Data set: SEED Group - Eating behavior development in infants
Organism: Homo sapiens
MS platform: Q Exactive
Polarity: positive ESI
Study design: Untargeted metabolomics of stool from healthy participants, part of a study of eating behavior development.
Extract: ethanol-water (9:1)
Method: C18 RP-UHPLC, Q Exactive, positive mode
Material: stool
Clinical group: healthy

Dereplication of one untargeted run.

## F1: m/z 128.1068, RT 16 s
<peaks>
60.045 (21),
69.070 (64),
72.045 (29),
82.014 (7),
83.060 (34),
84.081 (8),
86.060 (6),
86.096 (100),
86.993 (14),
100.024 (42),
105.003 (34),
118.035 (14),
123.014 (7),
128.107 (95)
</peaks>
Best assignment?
The ion is C7H14NO+. Confidence 0.97.
Peak assignments: 60.045: C2H6NO+ (loss of C5H8); 69.070: C5H9+ (loss of C2H5NO); 72.045: C3H6NO+ (loss of C4H8); 84.081: C5H10N+ (loss of C2H4O); 86.060: C4H8NO+ (loss of C3H6); 86.096: C5H12N+ (loss of C2H2O); 128.107: C7H14NO+ precursor

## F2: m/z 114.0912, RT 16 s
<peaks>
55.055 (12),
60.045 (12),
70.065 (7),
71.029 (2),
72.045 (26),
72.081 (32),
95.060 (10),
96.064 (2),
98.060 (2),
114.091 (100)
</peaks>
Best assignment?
The ion is C6H12NO+. Possibly formed in the source. Confidence 0.99.
Peak assignments: 55.055: C4H7+ (loss of C2H5NO); 60.045: C2H6NO+ (loss of C4H6); 70.065: C4H8N+ (loss of C2H4O); 72.045: C3H6NO+ (loss of C3H6); 72.081: C4H10N+ (loss of C2H2O); 98.060: C5H8NO+ (loss of CH4); 114.091: C6H12NO+ precursor

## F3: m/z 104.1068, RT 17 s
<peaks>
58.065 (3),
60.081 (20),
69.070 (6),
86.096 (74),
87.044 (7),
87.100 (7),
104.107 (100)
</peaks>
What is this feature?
The ion is C5H14NO+. Confidence 1.00.
Peak assignments: 60.081: C3H10N+ (loss of C2H4O); 69.070: C5H9+ (loss of H2O + NH3); 86.096: C5H12N+ (loss of H2O); 104.107: C5H14NO+ precursor

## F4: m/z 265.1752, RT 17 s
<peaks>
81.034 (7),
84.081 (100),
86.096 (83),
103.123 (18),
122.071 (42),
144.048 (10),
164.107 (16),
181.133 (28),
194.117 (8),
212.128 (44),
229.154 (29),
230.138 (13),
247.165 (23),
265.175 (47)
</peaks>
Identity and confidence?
C11H25N2O5+; most likely C11H24N2O5 as [M+H]+. No structure assigned. Class: Organooxygen compounds. Confidence 0.98.
Peak assignments: 81.034: C5H5O+ (loss of C6H20N2O4); 84.081: C5H10N+ (loss of C6H15NO5); 86.096: C5H12N+ (loss of C6H13NO5); 103.123: C5H15N2+ (loss of C6H10O5); 164.107: C10H14NO+ (loss of CH11NO4); 181.133: C10H17N2O+ (loss of CH8O4); 194.117: C11H16NO2+ (loss of H9NO3); 212.128: C11H18NO3+ (loss of 2 H2O + NH3); 229.154: C11H21N2O3+ (loss of 2 H2O); 230.138: C11H20NO4+ (loss of H2O + NH3); 247.165: C11H23N2O4+ (loss of H2O); 265.175: C11H25N2O5+ precursor
Chance of each structure for C11H24N2O5 [M+H]+: NCCCCCNCC(=O)C(O)C(O)C(O)CO (in silico) 0.13; NCCCCCNC(C=O)C(O)C(O)C(O)CO (in silico) 0.03; something else 0.84

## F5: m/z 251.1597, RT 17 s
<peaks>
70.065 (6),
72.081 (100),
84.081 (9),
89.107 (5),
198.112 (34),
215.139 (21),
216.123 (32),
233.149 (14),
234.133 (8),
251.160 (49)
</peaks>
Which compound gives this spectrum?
C10H23N2O5+; most likely C10H22N2O5 as [M+H]+. No structure assigned. Confidence 1.00.
Peak assignments: 70.065: C4H8N+ (loss of C6H15NO5); 72.081: C4H10N+ (loss of C6H13NO5); 84.081: C5H10N+ (loss of C5H13NO5); 89.107: C4H13N2+ (loss of C6H10O5); 198.112: C10H16NO3+ (loss of 2 H2O + NH3); 215.139: C10H19N2O3+ (loss of 2 H2O); 216.123: C10H18NO4+ (loss of H2O + NH3); 233.149: C10H21N2O4+ (loss of H2O); 234.133: C10H20NO5+ (loss of NH3); 251.160: C10H23N2O5+ precursor
Chance of each structure for C10H22N2O5 [M+H]+: NCCCCNCC(=O)C(O)C(O)C(O)CO (in silico) 0.05; NCCCCNC1C(O)OC(CO)C(O)C1O (in silico) 0.04; NCCCCNCC1(O)OC(CO)C(O)C1O (in silico) 0.04; NCCCCNC(C=O)C(O)C(O)C(O)CO (in silico) 0.03; something else 0.84

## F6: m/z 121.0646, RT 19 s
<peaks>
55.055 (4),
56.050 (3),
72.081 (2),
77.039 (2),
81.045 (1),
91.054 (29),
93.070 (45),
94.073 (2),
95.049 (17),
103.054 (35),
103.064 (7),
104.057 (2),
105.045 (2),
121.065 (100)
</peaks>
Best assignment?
The ion is C8H9O+. Confidence 1.00.
Peak assignments: 55.055: C4H7+ (loss of C4H2O); 91.054: C7H7+ (loss of CH2O); 93.070: C7H9+ (loss of CO); 95.049: C6H7O+ (loss of C2H2); 103.054: C8H7+ (loss of H2O); 121.065: C8H9O+ precursor

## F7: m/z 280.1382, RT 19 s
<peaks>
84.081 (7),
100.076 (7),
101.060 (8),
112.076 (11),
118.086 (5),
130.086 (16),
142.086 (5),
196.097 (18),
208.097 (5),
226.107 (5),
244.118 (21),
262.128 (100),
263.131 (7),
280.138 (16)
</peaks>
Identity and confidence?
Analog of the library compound (CC(CO)NC(C=O)C(O)C(O)C(O)CO); mass difference +42.0106, +C2H2O. Ion C11H22NO7+, neutral C11H21NO7. The formula is firmer than the structure.
Peak assignments: 84.081: C5H10N+ (loss of C6H12O7); 100.076: C5H10NO+ (loss of C6H12O6); 112.076: C6H10NO+ (loss of C5H12O6); 118.086: C5H12NO2+ (loss of C6H10O5); 130.086: C6H12NO2+ (loss of C5H10O5); 142.086: C7H12NO2+ (loss of C4H10O5); 196.097: C10H14NO3+ (loss of CH8O4); 208.097: C11H14NO3+ (loss of H8O4); 226.107: C11H16NO4+ (loss of 3 H2O); 244.118: C11H18NO5+ (loss of 2 H2O); 262.128: C11H20NO6+ (loss of H2O); 280.138: C11H22NO7+ precursor

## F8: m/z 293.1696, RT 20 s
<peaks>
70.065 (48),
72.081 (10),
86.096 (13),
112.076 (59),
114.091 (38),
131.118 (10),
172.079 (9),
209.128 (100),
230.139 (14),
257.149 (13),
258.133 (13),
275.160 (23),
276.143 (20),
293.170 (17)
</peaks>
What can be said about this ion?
C12H25N2O6+; most likely C12H24N2O6 as [M+H]+. No structure assigned. Confidence 0.99.
Peak assignments: 70.065: C4H8N+; 72.081: C4H10N+; 86.096: C5H12N+; 112.076: C6H10NO+ (loss of C6H15NO5); 114.091: C6H12NO+ (loss of C6H13NO5); 131.118: C6H15N2O+ (loss of C6H10O5); 209.128: C11H17N2O2+ (loss of CH8O4); 230.139: C11H20NO4+ (loss of CH5NO2); 257.149: C12H21N2O4+ (loss of 2 H2O); 258.133: C12H20NO5+ (loss of H2O + NH3); 275.160: C12H23N2O5+ (loss of H2O); 276.143: C12H22NO6+ (loss of NH3); 293.170: C12H25N2O6+ precursor

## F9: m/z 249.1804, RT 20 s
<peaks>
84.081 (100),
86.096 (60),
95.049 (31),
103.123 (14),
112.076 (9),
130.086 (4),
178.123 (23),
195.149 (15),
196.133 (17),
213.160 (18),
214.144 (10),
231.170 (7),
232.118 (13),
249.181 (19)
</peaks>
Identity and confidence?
C11H25N2O4+; most likely C11H24N2O4 as [M+H]+. No structure assigned. Confidence 0.96.
Peak assignments: 84.081: C5H10N+ (loss of C6H15NO4); 86.096: C5H12N+ (loss of C6H13NO4); 95.049: C6H7O+ (loss of C5H18N2O3); 103.123: C5H15N2+ (loss of C6H10O4); 112.076: C6H10NO+ (loss of C5H15NO3); 130.086: C6H12NO2+ (loss of C5H13NO2); 178.123: C11H16NO+ (loss of H9NO3); 195.149: C11H19N2O+ (loss of 3 H2O); 196.133: C11H18NO2+ (loss of 2 H2O + NH3); 213.160: C11H21N2O2+ (loss of 2 H2O); 214.144: C11H20NO3+ (loss of H2O + NH3); 231.170: C11H23N2O3+ (loss of H2O); 249.181: C11H25N2O4+ precursor

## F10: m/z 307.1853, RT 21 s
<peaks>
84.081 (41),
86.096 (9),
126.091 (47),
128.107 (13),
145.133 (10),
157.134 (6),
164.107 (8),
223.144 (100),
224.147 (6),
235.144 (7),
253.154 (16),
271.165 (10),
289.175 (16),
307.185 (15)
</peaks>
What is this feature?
C13H27N2O6+; most likely C13H26N2O6 as [M+H]+. No structure assigned. Class: Organooxygen compounds. Confidence 1.00.
Peak assignments: 84.081: C5H10N+; 86.096: C5H12N+; 126.091: C7H12NO+ (loss of C6H15NO5); 128.107: C7H14NO+ (loss of C6H13NO5); 145.133: C7H17N2O+ (loss of C6H10O5); 157.134: C8H17N2O+ (loss of C5H10O5); 164.107: C10H14NO+ (loss of C3H13NO5); 223.144: C12H19N2O2+ (loss of CH8O4); 235.144: C13H19N2O2+ (loss of H8O4); 253.154: C13H21N2O3+ (loss of 3 H2O); 271.165: C13H23N2O4+ (loss of 2 H2O); 289.175: C13H25N2O5+ (loss of H2O); 307.185: C13H27N2O6+ precursor
Chance of each structure for C13H26N2O6 [M+H]+: CC(=O)NCCCCCNCC(=O)C(O)C(O)C(O)CO (in silico) 0.18; CC(=O)NCCCCCNCC1(O)OC(CO)C(O)C1O (in silico) 0.03; something else 0.79

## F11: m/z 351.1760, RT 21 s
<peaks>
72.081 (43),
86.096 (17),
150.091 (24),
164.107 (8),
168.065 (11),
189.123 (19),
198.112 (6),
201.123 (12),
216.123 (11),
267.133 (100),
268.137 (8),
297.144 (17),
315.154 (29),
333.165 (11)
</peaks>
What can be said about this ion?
C14H27N2O8+; most likely C14H26N2O8 as [M+H]+. No structure assigned. Confidence 0.93.
Peak assignments: 72.081: C4H10N+; 86.096: C5H12N+; 150.091: C9H12NO+; 164.107: C10H14NO+ (loss of C4H13NO7); 168.065: C8H10NO3+ (loss of C6H17NO5); 189.123: C8H17N2O3+ (loss of C6H10O5); 198.112: C10H16NO3+ (loss of C4H11NO5); 201.123: C9H17N2O3+ (loss of C5H10O5); 216.123: C10H18NO4+ (loss of C4H9NO4); 267.133: C13H19N2O4+ (loss of CH8O4); 297.144: C14H21N2O5+ (loss of 3 H2O); 315.154: C14H23N2O6+ (loss of 2 H2O); 333.165: C14H25N2O7+ (loss of H2O)
Chance of each structure for C14H26N2O8 [M+H]+: CC(=O)NC(CCCCNCC(=O)C(O)C(O)C(O)CO)C(=O)O (in silico) 0.12; CC(=O)NC(CCCCNCC1(O)OCC(O)C(O)C1O)C(=O)O 0.05; something else 0.83

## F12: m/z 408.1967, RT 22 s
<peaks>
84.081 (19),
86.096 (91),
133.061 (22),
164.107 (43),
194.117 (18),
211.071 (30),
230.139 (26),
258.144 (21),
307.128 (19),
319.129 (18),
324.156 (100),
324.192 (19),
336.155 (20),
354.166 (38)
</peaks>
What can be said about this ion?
C16H30N3O9+; most likely C16H29N3O9 as [M+H]+. No structure assigned. Confidence 0.95.
Peak assignments: 84.081: C5H10N+; 86.096: C5H12N+; 133.061: C4H9N2O3+; 164.107: C10H14NO+; 194.117: C11H16NO2+; 211.071: C9H11N2O4+ (loss of C7H19NO5); 230.139: C11H20NO4+ (loss of C5H10N2O5); 258.144: C11H20N3O4+ (loss of C5H10O5); 307.128: C15H19N2O5+ (loss of CH11NO4); 319.129: C16H19N2O5+ (loss of H11NO4); 324.156: C15H22N3O5+ (loss of CH8O4); 336.155: C16H22N3O5+ (loss of H8O4); 354.166: C16H24N3O6+ (loss of 3 H2O)
Chance of each structure for C16H29N3O9 [M+H]+: CCC(C)C(NCC1(O)OCC(O)C(O)C1O)C(=O)NC(CC(N)=O)C(=O)O 0.10; CC(C)CC(NCC(=O)C(O)C(O)C(O)CO)C(=O)NC(CC(N)=O)C(=O)O (in silico) 0.07; something else 0.83

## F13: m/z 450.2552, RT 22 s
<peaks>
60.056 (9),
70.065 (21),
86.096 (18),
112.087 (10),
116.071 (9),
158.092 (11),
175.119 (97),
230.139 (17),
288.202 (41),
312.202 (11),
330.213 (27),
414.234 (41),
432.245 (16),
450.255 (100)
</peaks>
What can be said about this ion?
C18H36N5O8+; most likely C18H35N5O8 as [M+H]+. No structure assigned. Confidence 0.98.
Peak assignments: 70.065: C4H8N+; 86.096: C5H12N+; 112.087: C5H10N3+; 116.071: C5H10NO2+; 158.092: C6H12N3O2+; 175.119: C6H15N4O2+; 230.139: C11H20NO4+; 288.202: C12H26N5O3+ (loss of C6H10O5); 330.213: C14H28N5O4+ (loss of C4H8O4); 414.234: C18H32N5O6+ (loss of 2 H2O); 432.245: C18H34N5O7+ (loss of H2O); 450.255: C18H36N5O8+ precursor

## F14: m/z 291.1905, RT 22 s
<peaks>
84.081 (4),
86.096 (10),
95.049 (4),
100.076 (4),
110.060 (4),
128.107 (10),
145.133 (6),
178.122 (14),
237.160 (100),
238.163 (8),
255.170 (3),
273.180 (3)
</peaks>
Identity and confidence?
C13H27N2O5+; most likely C13H26N2O5 as [M+H]+. No structure assigned. Confidence 0.97.
Peak assignments: 84.081: C5H10N+; 86.096: C5H12N+; 95.049: C6H7O+ (loss of C7H20N2O4); 100.076: C5H10NO+ (loss of C8H17NO4); 110.060: C6H8NO+ (loss of C7H19NO4); 128.107: C7H14NO+ (loss of C6H13NO4); 145.133: C7H17N2O+ (loss of C6H10O4); 178.122: C11H16NO+ (loss of C2H11NO4); 237.160: C13H21N2O2+ (loss of 3 H2O)

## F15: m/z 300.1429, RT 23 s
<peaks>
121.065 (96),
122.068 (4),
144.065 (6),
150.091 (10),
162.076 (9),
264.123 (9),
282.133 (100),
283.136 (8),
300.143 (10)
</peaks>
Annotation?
C14H22NO6+; most likely C14H21NO6 as [M+H]+. No structure assigned. Confidence 1.00.
Peak assignments: 121.065: C8H9O+ (loss of C6H13NO5); 144.065: C6H10NO3+ (loss of C8H12O3); 150.091: C9H12NO+ (loss of C5H10O5); 162.076: C6H12NO4+ (loss of C8H10O2); 264.123: C14H18NO4+ (loss of 2 H2O); 282.133: C14H20NO5+ (loss of H2O); 300.143: C14H22NO6+ precursor
Chance of each structure for C14H21NO6 [M+H]+: Oc1ccc(CCNCC2(O)OCC(O)C(O)C2O)cc1 (in silico) 0.06; OCC1OC(O)(CNCCc2ccc(O)cc2)C(O)C1O (in silico) 0.05; something else 0.89

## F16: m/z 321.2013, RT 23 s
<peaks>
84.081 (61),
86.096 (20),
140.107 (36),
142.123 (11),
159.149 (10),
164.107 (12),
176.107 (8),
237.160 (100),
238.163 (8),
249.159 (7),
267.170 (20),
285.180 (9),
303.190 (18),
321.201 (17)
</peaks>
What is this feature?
C14H29N2O6+; most likely C14H28N2O6 as [M+H]+. No structure assigned. Confidence 0.97.
Peak assignments: 84.081: C5H10N+; 86.096: C5H12N+; 140.107: C8H14NO+ (loss of C6H15NO5); 142.123: C8H16NO+ (loss of C6H13NO5); 159.149: C8H19N2O+ (loss of C6H10O5); 164.107: C10H14NO+ (loss of C4H15NO5); 176.107: C11H14NO+ (loss of C3H15NO5); 237.160: C13H21N2O2+ (loss of CH8O4); 249.159: C14H21N2O2+ (loss of H8O4); 267.170: C14H23N2O3+ (loss of 3 H2O); 285.180: C14H25N2O4+ (loss of 2 H2O); 303.190: C14H27N2O5+ (loss of H2O); 321.201: C14H29N2O6+ precursor
Chance of each structure for C14H28N2O6 [M+H]+: CCC(=O)NCCCCCNCC(=O)C(O)C(O)C(O)CO (in silico) 0.20; something else 0.80

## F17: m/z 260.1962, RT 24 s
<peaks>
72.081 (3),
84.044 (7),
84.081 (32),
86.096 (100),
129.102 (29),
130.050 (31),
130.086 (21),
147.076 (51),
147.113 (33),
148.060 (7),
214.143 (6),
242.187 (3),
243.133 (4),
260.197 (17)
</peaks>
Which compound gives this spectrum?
The ion is C12H26N3O3+. Class: Carboxylic acids and derivatives. Confidence 1.00.
Peak assignments: 84.044: C4H6NO+ (loss of C8H20N2O2); 84.081: C5H10N+ (loss of C7H16N2O3); 86.096: C5H12N+ (loss of C7H14N2O3); 129.102: C6H13N2O+ (loss of C6H13NO2); 130.050: C5H8NO3+ (loss of C7H18N2); 130.086: C6H12NO2+ (loss of C6H14N2O); 147.076: C5H11N2O3+ (loss of C7H15N); 147.113: C6H15N2O2+ (loss of C6H11NO); 214.143: C11H20NO3+ (loss of CH6N2); 260.197: C12H26N3O3+ precursor

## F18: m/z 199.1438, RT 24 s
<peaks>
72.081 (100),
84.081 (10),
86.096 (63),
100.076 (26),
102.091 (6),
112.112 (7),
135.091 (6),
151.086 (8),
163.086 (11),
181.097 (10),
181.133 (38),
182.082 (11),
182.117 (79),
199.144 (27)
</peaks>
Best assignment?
The ion is C10H19N2O2+. Confidence 0.99.
Peak assignments: 72.081: C4H10N+ (loss of C6H9NO2); 84.081: C5H10N+ (loss of C5H9NO2); 86.096: C5H12N+ (loss of C5H7NO2); 100.076: C5H10NO+ (loss of C5H9NO); 102.091: C5H12NO+ (loss of C5H7NO); 112.112: C7H14N+ (loss of C3H5NO2); 135.091: C8H11N2+ (loss of C2H8O2); 151.086: C8H11N2O+ (loss of C2H8O); 181.133: C10H17N2O+ (loss of H2O); 182.117: C10H16NO2+ (loss of NH3); 199.144: C10H19N2O2+ precursor

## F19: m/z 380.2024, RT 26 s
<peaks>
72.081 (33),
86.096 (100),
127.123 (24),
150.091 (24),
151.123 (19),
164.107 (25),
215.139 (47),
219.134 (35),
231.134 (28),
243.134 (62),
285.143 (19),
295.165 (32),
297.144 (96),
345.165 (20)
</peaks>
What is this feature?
Tentative composition C15H30N3O8+. This ion alone may not settle the call. Confidence 0.55.
Peak assignments: 72.081: C4H10N+; 86.096: C5H12N+; 127.123: C7H15N2+; 150.091: C9H12NO+; 151.123: C9H15N2+; 164.107: C10H14NO+; 215.139: C10H19N2O3+ (loss of C5H11NO5); 219.134: C9H19N2O4+ (loss of C6H11NO4); 231.134: C10H19N2O4+ (loss of C5H11NO4); 243.134: C11H19N2O4+ (loss of C4H11NO4); 285.143: C13H21N2O5+ (loss of C2H9NO3); 297.144: C14H21N2O5+ (loss of CH9NO3); 345.165: C15H25N2O7+ (loss of H2O + NH3)

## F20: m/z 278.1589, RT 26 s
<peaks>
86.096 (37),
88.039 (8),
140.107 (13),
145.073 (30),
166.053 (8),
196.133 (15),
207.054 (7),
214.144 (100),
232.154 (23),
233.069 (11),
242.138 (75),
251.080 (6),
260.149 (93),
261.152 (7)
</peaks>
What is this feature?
C12H24NO6+; most likely C12H23NO6 as [M+H]+. No structure assigned. Confidence 0.96.
Peak assignments: 86.096: C5H12N+ (loss of C7H12O6); 88.039: C3H6NO2+ (loss of C9H18O4); 140.107: C8H14NO+ (loss of C4H10O5); 196.133: C11H18NO2+ (loss of CH6O4); 214.144: C11H20NO3+ (loss of CH2O2 + H2O); 232.154: C11H22NO4+ (loss of CH2O2); 242.138: C12H20NO4+ (loss of 2 H2O); 260.149: C12H22NO5+ (loss of H2O)

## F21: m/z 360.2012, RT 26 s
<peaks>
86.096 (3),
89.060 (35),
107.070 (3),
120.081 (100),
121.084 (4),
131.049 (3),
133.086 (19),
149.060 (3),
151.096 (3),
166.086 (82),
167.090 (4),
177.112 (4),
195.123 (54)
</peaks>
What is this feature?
The ion is best explained as C17H30NO7+.
Peak assignments: 89.060: C4H9O2+; 166.086: C9H12NO2+ (loss of C8H18O5); 195.123: C8H19O5+ (loss of C9H11NO2)

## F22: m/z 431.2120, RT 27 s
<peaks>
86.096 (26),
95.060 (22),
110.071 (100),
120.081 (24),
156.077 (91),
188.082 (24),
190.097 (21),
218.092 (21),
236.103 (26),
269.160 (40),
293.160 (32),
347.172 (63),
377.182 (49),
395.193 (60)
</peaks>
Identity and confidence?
C18H31N4O8+; most likely C18H30N4O8 as [M+H]+. No structure assigned. Confidence 0.93.
Peak assignments: 86.096: C5H12N+; 95.060: C5H7N2+; 110.071: C5H8N3+; 120.081: C8H10N+; 156.077: C6H10N3O2+; 188.082: C10H10N3O+; 190.097: C10H12N3O+; 218.092: C11H12N3O2+; 236.103: C11H14N3O3+ (loss of C7H17NO5); 269.160: C12H21N4O3+ (loss of C6H10O5); 347.172: C17H23N4O4+ (loss of CH8O4); 377.182: C18H25N4O5+ (loss of 3 H2O); 395.193: C18H27N4O6+ (loss of 2 H2O)

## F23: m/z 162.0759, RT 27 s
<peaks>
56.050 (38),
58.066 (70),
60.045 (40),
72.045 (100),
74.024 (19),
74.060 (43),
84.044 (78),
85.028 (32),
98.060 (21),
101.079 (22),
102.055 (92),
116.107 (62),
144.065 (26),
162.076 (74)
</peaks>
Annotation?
The ion is C6H12NO4+. Confidence 1.00.
Peak assignments: 56.050: C3H6N+ (loss of C3H6O4); 58.066: C3H8N+ (loss of C3H4O4); 60.045: C2H6NO+ (loss of C4H6O3); 72.045: C3H6NO+ (loss of C3H6O3); 74.024: C2H4NO2+ (loss of C4H8O2); 74.060: C3H8NO+ (loss of C3H4O3); 84.044: C4H6NO+ (loss of C2H6O3); 85.028: C4H5O2+ (loss of C2H7NO2); 98.060: C5H8NO+ (loss of CH2O2 + H2O); 102.055: C4H8NO2+ (loss of C2H4O2); 144.065: C6H10NO3+ (loss of H2O); 162.076: C6H12NO4+ precursor

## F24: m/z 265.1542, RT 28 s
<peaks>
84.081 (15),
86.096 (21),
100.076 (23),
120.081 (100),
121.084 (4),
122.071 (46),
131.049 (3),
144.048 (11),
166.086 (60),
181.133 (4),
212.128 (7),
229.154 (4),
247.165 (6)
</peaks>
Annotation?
C14H21N2O3+; most likely C14H20N2O3 as [M+H]+. No structure assigned. Confidence 0.96.
Peak assignments: 84.081: C5H10N+ (loss of C9H11NO3); 86.096: C5H12N+ (loss of C9H9NO3); 100.076: C5H10NO+ (loss of C9H11NO2); 120.081: C8H10N+ (loss of C6H11NO3); 166.086: C9H12NO2+ (loss of C5H9NO); 181.133: C10H17N2O+ (loss of C4H4O2); 212.128: C11H18NO3+ (loss of C3H3N)
Chance of each structure for C14H20N2O3 [M+H]+: 2-[(4-amino-2-methylbutanoyl)amino]-3-phenylpropanoic acid, CC(CCN)C(=O)NC(Cc1ccccc1)C(=O)O 0.06; 2-(5-aminopentanoylamino)-3-phenylpropanoic acid, NCCCCC(=O)NC(Cc1ccccc1)C(=O)O 0.05; something else 0.89

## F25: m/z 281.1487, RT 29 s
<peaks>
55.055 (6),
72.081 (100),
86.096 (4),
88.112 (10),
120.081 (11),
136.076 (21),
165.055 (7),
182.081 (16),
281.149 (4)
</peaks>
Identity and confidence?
Neutral formula C14H20N2O4 ([M+H]+); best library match Val-Tyr, SMILES CC(C)C(N)C(=O)NC(Cc1ccc(O)cc1)C(=O)O.
Peak assignments: 55.055: C4H7+; 72.081: C4H10N+ valine immonium; 136.076: C8H10NO+ tyrosine immonium; 165.055: C9H9O3+ from *C(Cc1ccc(O)cc1)C(=O)O; 182.081: C9H12NO3+ from *NC(Cc1ccc(O)cc1)C(=O)O; 281.149: C14H21N2O4+ precursor

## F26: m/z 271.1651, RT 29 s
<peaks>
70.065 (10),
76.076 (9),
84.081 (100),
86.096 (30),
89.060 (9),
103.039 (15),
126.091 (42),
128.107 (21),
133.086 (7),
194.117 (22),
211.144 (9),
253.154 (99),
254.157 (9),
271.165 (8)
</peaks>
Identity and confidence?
The ion is C13H23N2O4+. Confidence 0.92.
Peak assignments: 70.065: C4H8N+; 76.076: C3H10NO+ (loss of C10H13NO3); 84.081: C5H10N+ (loss of C8H13NO4); 86.096: C5H12N+ (loss of C8H11NO4); 89.060: C4H9O2+ (loss of C9H14N2O2); 103.039: C4H7O3+ (loss of C9H16N2O); 126.091: C7H12NO+ (loss of C6H11NO3); 128.107: C7H14NO+ (loss of C6H9NO3); 194.117: C11H16NO2+ (loss of C2H7NO2); 211.144: C11H19N2O2+ (loss of C2H4O2); 253.154: C13H21N2O3+ (loss of H2O); 271.165: C13H23N2O4+ precursor

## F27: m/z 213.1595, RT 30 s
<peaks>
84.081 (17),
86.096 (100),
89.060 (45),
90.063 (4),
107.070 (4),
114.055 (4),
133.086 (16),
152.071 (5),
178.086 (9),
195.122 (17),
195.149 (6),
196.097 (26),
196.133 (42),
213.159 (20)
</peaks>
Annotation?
The ion is C11H21N2O2+. Confidence 0.99.
Peak assignments: 84.081: C5H10N+ (loss of C6H11NO2); 86.096: C5H12N+ (loss of C6H9NO2); 195.149: C11H19N2O+ (loss of H2O); 196.133: C11H18NO2+ (loss of NH3); 213.159: C11H21N2O2+ precursor

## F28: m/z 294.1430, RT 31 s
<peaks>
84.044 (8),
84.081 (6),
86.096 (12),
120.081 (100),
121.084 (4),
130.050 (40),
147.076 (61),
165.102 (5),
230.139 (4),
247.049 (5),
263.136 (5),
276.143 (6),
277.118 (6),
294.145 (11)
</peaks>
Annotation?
[M+H]+ of C14H19N3O4. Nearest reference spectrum Phe-Gln, NC(=O)CCC(NC(=O)C(N)Cc1ccccc1)C(=O)O; the fit is partial, so an isomer is as likely.
Peak assignments: 84.044: C4H6NO+; 84.081: C5H10N+; 86.096: C5H12N+; 120.081: C8H10N+ (loss of C6H10N2O4); 130.050: C5H8NO3+ (loss of C9H12N2O); 147.076: C5H11N2O3+ (loss of C9H9NO); 165.102: C9H13N2O+ (loss of C5H7NO3); 277.118: C14H17N2O4+ (loss of NH3); 294.145: C14H20N3O4+ precursor

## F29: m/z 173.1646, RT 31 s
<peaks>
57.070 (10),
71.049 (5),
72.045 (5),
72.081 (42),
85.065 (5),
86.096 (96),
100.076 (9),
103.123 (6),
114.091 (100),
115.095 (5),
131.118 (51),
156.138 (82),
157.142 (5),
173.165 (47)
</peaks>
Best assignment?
C9H21N2O+; most likely C9H20N2O as [M+H]+. No structure assigned. Confidence 1.00.
Peak assignments: 57.070: C4H9+ (loss of C5H12N2O); 71.049: C4H7O+ (loss of C5H14N2); 72.045: C3H6NO+ (loss of C6H15N); 72.081: C4H10N+ (loss of C5H11NO); 85.065: C5H9O+ (loss of C4H12N2); 86.096: C5H12N+ (loss of C4H9NO); 100.076: C5H10NO+ (loss of C4H11N); 103.123: C5H15N2+ (loss of C4H6O); 114.091: C6H12NO+ (loss of C3H9N); 131.118: C6H15N2O+ (loss of C3H6); 156.138: C9H18NO+ (loss of NH3); 173.165: C9H21N2O+ precursor
Chance of each structure for C9H20N2O [M+H]+: N-(5-aminopentyl)butanamide, CCCC(=O)NCCCCCN (in silico) 0.10; N-(5-aminopentyl)-2-methylpropanamide, CC(C)C(=O)NCCCCCN 0.09; something else 0.81

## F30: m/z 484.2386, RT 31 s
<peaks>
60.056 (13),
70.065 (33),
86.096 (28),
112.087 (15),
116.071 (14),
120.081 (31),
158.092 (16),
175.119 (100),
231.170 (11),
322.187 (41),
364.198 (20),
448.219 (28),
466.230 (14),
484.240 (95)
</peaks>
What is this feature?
C21H34N5O8+; most likely C21H33N5O8 as [M+H]+. No structure assigned. Confidence 0.99.
Peak assignments: 70.065: C4H8N+; 86.096: C5H12N+; 112.087: C5H10N3+; 116.071: C5H10NO2+; 120.081: C8H10N+; 158.092: C6H12N3O2+; 175.119: C6H15N4O2+; 231.170: C11H23N2O3+; 322.187: C15H24N5O3+ (loss of C6H10O5); 364.198: C17H26N5O4+ (loss of C4H8O4); 448.219: C21H30N5O6+ (loss of 2 H2O); 466.230: C21H32N5O7+ (loss of H2O); 484.240: C21H34N5O8+ precursor

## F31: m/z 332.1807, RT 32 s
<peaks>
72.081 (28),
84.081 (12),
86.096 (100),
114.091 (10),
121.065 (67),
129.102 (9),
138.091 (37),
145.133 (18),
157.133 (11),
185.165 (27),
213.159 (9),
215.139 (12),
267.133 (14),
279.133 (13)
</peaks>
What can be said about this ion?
C14H26N3O6+; most likely C14H25N3O6 as [M+H]+. No structure assigned. Confidence 0.91.
Peak assignments: 72.081: C4H10N+; 84.081: C5H10N+; 86.096: C5H12N+; 114.091: C6H12NO+; 121.065: C8H9O+; 129.102: C6H13N2O+; 138.091: C8H12NO+ (loss of C6H14N2O5); 145.133: C7H17N2O+ (loss of C7H9NO5); 157.133: C8H17N2O+ (loss of C6H9NO5); 185.165: C10H21N2O+ (loss of C4H5NO5); 213.159: C11H21N2O2+ (loss of C3H5NO4); 215.139: C10H19N2O3+ (loss of C4H7NO3); 267.133: C13H19N2O4+ (loss of CH7NO2); 279.133: C14H19N2O4+ (loss of 2 H2O + NH3)

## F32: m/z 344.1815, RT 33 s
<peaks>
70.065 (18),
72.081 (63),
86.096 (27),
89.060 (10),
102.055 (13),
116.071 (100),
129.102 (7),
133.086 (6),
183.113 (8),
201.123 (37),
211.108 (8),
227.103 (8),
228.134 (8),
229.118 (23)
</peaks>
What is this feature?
C15H26N3O6+; most likely C15H25N3O6 as [M+H]+. No structure assigned. Confidence 0.97.
Peak assignments: 70.065: C4H8N+; 72.081: C4H10N+; 86.096: C5H12N+; 89.060: C4H9O2+; 102.055: C4H8NO2+; 116.071: C5H10NO2+; 129.102: C6H13N2O+; 183.113: C9H15N2O2+ (loss of C6H11NO4); 201.123: C9H17N2O3+ (loss of C6H9NO3); 211.108: C10H15N2O3+ (loss of C5H11NO3); 227.103: C10H15N2O4+ (loss of C5H11NO2); 228.134: C10H18N3O3+ (loss of C5H8O3); 229.118: C10H17N2O4+ (loss of C5H9NO2)
Chance of each structure for C15H25N3O6 [M+H]+: Val-Glu-Pro, CC(C)C(N)C(=O)NC(CCC(=O)O)C(=O)N1CCCC1C(=O)O 0.38; Glu-Val-Pro, CC(C)C(NC(=O)C(N)CCC(=O)O)C(=O)N1CCCC1C(=O)O 0.11; something else 0.51

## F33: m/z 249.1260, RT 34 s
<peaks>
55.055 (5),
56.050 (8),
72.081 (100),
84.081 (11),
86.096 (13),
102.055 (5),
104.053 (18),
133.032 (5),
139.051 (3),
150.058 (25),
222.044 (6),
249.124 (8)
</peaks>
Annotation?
Level 3: C10H20N2O3S | [M+H]+ | CSCCC(NC(=O)C(N)C(C)C)C(=O)O or isomer.
Peak assignments: 55.055: C4H7+ (loss of C6H14N2O3S); 56.050: C3H6N+ (loss of C7H15NO3S); 72.081: C4H10N+ (loss of C6H11NO3S); 84.081: C5H10N+ (loss of C5H11NO3S); 86.096: C5H12N+ (loss of C5H9NO3S); 102.055: C4H8NO2+ (loss of C6H13NOS); 104.053: C4H10NS+ (loss of C6H11NO3); 133.032: C5H9O2S+ (loss of C5H12N2O); 150.058: C5H12NO2S+ (loss of C5H9NO); 249.124: C10H21N2O3S+ precursor
